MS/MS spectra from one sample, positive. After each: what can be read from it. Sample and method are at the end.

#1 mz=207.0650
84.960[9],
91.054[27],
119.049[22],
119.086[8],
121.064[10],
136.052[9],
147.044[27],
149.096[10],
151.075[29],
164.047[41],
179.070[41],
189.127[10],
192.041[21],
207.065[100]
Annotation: Ion formula C11H11O4+; adduct and structure open. Confidence 1.00. Eluted at 3.6 min.
Peak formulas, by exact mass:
- 91.054: C7H7+
- 119.049: C8H7O+ (loss of C3H4O3)
- 119.086: C9H11+ (loss of C2O4)
- 121.064: C8H9O+ (loss of C3H2O3)
- 136.052: C8H8O2+•
- 147.044: C9H7O2+ (loss of C2H4O2)
- 151.075: C9H11O2+ (loss of C2O2)
- 164.047: C9H8O3+•
- 179.070: C10H11O3+ (loss of CO)
- 192.041: C10H8O4+•
- 207.065: C11H11O4+ (precursor)

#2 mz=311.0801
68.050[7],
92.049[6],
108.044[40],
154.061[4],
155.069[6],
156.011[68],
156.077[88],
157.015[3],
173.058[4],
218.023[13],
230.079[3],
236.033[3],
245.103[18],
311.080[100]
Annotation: Sulfadimethoxine, C12H14N4O4S, [M+H]+, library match (level 2). SMILES c1cc(S(=O)(=O)Nc2cc(OC)nc(OC)n2)ccc1N Alternative with the same formula: Sulfadoxine (COc1ncnc(NS(=O)(=O)c2ccc(N)cc2)c1OC). Belongs to Benzenoids / Benzene and substituted derivatives. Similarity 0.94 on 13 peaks. Eluted at 3.6 min.
Peak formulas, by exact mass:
- 92.049: C6H6N+
- 108.044: C6H6NO+
- 154.061: C6H8N3O2+
- 156.011: C6H6NO2S+
- 156.077: C6H10N3O2+
- 218.023: C6H8N3O4S+ (loss of C6H7N)
- 245.103: C12H13N4O2+ (loss of H2O2S)
- 311.080: C12H15N4O4S+ (precursor)

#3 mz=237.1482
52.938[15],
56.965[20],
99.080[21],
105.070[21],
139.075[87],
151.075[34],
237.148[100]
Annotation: Ion formula C14H21O3+; adduct and structure open. Confidence 0.96. Eluted at 3.7 min.
Peak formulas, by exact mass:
- 99.080: C6H11O+
- 105.070: C8H9+
- 139.075: C8H11O2+ (loss of C6H10O)
- 151.075: C9H11O2+ (loss of C5H10O)
- 237.148: C14H21O3+ (precursor)
Ranked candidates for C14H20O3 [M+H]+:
- 13% Marinopyrone D, CCC(C)C=Cc1oc(=O)c(C)c(OC)c1C
- 7% 1-(3,4-dimethoxyphenyl)hexan-1-one, CCCCCC(=O)c1ccc(OC)c(OC)c1
- 4% 4-(2,4-dimethoxyphenyl)hexan-3-one, CCC(=O)C(CC)c1ccc(OC)cc1OC
- 76% other

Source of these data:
Species: Homo sapiens
Mass spectrometer: Q Exactive
Sample metadata: material: stool; time: visit 2; method: C18 reverse phase, positive mode, Q Exactive; extract: ethanol-water (9:1); treatment: sleep restriction/sleep loss
Project: ONR Primary - Stool
Tags: metabolomics, GNPS, Humans, Sleep
